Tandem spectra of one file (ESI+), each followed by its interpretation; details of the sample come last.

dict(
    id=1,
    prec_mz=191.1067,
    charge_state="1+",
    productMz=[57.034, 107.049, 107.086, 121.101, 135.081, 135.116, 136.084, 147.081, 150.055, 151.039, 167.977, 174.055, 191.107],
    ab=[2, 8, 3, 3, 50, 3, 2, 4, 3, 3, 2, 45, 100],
    ann=["C3H5O+", "C7H7O+ (loss of C5H8O)", "C8H11+ (loss of C4H4O2)", "", "C9H11O+ (loss of C3H4O)", "C10H15+ (loss of C2O2)", "", "C10H11O+ (loss of C2H4O)", "", "", "", "", "C12H15O2+ precursor"]
)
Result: The ion is C12H15O2+. Possibly formed in the source. Retention 6.7 min.

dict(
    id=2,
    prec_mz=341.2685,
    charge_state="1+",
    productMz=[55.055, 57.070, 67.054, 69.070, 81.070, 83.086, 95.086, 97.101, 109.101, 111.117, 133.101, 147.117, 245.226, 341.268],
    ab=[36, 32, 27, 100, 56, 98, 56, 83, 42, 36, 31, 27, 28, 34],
    ann=["C4H7+", "C4H9+", "C5H7+", "C5H9+", "C6H9+", "C6H11+", "C7H11+", "C7H13+", "C8H13+", "C8H15+", "C10H13+", "C11H15+", "C18H29+ (loss of C2H8O4)", "C20H37O4+ precursor"]
)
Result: The ion is C20H37O4+. Class: Fatty Acyls. Retention 6.7 min.

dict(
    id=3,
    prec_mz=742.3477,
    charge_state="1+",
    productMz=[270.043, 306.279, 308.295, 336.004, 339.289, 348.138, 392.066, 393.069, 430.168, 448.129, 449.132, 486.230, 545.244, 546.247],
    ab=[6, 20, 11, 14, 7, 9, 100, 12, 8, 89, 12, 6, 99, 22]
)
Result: No annotation. Retention 6.7 min.

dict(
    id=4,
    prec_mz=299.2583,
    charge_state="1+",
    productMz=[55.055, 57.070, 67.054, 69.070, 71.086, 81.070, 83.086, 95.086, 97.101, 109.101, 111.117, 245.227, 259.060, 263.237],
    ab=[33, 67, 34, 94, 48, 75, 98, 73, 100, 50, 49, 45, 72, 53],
    ann=["C4H7+", "C4H9+", "C5H7+", "C5H9+", "C5H11+", "C6H9+", "C6H11+", "C7H11+", "C7H13+", "C8H13+", "C8H15+", "C18H29+ (loss of 3 H2O)", "", "C18H31O+ (loss of 2 H2O)"]
)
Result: The ion is C18H35O3+. Retention 6.7 min.

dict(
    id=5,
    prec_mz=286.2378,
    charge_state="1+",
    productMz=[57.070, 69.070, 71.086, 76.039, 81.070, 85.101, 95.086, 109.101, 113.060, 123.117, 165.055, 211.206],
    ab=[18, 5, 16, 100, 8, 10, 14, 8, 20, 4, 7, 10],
    ann=["C4H9+", "C5H9+", "C5H11+", "C2H6NO2+", "C6H9+", "C6H13+", "C7H11+", "C8H13+", "", "C9H15+", "", ""]
)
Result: [M+H]+ of C16H31NO3. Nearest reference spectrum Gly-C14:0, CCCCCCCCCCCCCC(=O)NCC(=O)O; the fit is partial, so an isomer is as likely. Branching and double-bond position are not determined by this spectrum. Belongs to Organic acids and derivatives / Carboxylic acids and derivatives. Retention 6.7 min.

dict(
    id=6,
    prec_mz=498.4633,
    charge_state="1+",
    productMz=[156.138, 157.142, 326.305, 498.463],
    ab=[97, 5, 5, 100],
    ann=["C9H18NO+", "", "C20H40NO2+", "C29H60N3O3+ precursor"]
)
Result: Ion C29H60N3O3+, likely [M+H]+ of C29H59N3O3; structure open. Retention 6.8 min.

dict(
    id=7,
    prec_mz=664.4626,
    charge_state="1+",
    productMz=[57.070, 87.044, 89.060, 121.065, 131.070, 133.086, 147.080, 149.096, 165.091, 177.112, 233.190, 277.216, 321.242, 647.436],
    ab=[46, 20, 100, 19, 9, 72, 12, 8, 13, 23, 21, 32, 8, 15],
    ann=["C4H9+", "C4H7O2+", "C4H9O2+", "C8H9O+", "C6H11O3+", "C6H13O3+", "C10H11O+", "C10H13O+", "C10H13O2+", "C8H17O4+", "", "C18H29O2+", "C20H33O3+", "C34H63O11+ (loss of NH3)"]
)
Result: Level 3: related to the [M+NH4]+ ion of Nonoxynol-9, CCCCCCCCCc1ccc(OCCOCCOCCOCCOCCOCCOCCOCCOCCO)cc1, with +CH2O (+30.0106 Da). (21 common, 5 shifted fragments) Likely C34H62O11, observed as [M+NH4]+. The formula is firmer than the structure. Retention 6.8 min.

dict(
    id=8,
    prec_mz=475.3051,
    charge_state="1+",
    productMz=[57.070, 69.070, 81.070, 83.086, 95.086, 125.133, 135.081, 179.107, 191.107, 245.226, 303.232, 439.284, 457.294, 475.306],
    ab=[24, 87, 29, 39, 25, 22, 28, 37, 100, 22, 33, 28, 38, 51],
    ann=["C4H9+", "C5H9+", "C6H9+", "C6H11+", "C7H11+", "C9H17+", "C9H11O+", "C11H15O2+", "C12H15O2+", "C18H29+", "C20H31O2+", "C28H39O4+ (loss of 2 H2O)", "C28H41O5+ (loss of H2O)", "C28H43O6+ precursor"]
)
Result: The ion is C28H43O6+. Retention 6.8 min.

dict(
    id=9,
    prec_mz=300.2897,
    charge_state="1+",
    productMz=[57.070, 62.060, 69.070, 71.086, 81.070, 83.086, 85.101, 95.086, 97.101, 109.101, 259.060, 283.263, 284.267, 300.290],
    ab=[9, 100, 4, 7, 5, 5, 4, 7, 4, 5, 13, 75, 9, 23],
    ann=["C4H9+", "C2H8NO+", "C5H9+", "C5H11+", "C6H9+", "C6H11+", "C6H13+", "C7H11+", "C7H13+", "C8H13+", "", "C18H35O2+ (loss of NH3)", "", "C18H38NO2+ precursor"]
)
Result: C18H37NO2, seen as [M+H]+. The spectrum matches Palmitoylethanolamide, CCCCCCCCCCCCCCCC(=O)NCCO (MSI level 2). Lipid shorthand: NAE 16:0. The spectrum does not place double bonds or branches. Belongs to Organic acids and derivatives > Carboximidic acids and derivatives. Retention 6.8 min.

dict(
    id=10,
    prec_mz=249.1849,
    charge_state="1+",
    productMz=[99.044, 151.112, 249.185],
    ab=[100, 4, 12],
    ann=["C5H7O2+", "C10H15O+ (loss of C6H10O)", "C16H25O2+ precursor"]
)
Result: The ion is C16H25O2+. Retention 6.8 min.

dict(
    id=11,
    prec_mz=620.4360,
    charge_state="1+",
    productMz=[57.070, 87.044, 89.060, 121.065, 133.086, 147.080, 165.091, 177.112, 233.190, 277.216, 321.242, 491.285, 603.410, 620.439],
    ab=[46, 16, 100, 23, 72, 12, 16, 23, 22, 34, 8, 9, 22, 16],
    ann=["C4H9+", "C4H7O2+", "C4H9O2+", "C8H9O+", "C6H13O3+", "C10H11O+", "C10H13O2+", "C8H17O4+", "C16H25O+", "C18H29O2+", "C20H33O3+", "C24H43O10+", "C32H59O10+ (loss of NH3)", "C32H62NO10+ precursor"]
)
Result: Level 3: related to the [M+NH4]+ ion of Nonoxynol-9, CCCCCCCCCc1ccc(OCCOCCOCCOCCOCCOCCOCCOCCOCCO)cc1, with -CH2 (-14.0157 Da). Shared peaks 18, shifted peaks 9. Ion C32H62NO10+, neutral C32H58O10. Reads as one CH2 fewer (demethylated form or lower homolog). The link is tentative. Retention 6.8 min.

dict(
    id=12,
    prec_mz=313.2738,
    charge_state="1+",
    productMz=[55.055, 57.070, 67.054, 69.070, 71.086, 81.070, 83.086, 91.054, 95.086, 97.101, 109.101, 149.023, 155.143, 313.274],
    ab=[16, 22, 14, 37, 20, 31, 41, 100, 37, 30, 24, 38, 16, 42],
    ann=["C4H7+", "C4H9+", "C5H7+", "C5H9+", "C5H11+", "C6H9+", "C6H11+", "C7H7+", "C7H11+", "C7H13+", "C8H13+", "", "C10H19O+", "C19H37O3+ precursor"]
)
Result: The ion is C19H37O3+. Retention 6.8 min.

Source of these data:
Species: Alternaria
Instrument: Q Exactive
This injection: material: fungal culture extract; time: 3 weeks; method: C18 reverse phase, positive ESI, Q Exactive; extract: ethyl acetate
Dataset: Chemical and Genetic Fungal Diversity
Tags: LCMS, ALTERNARIA
Repository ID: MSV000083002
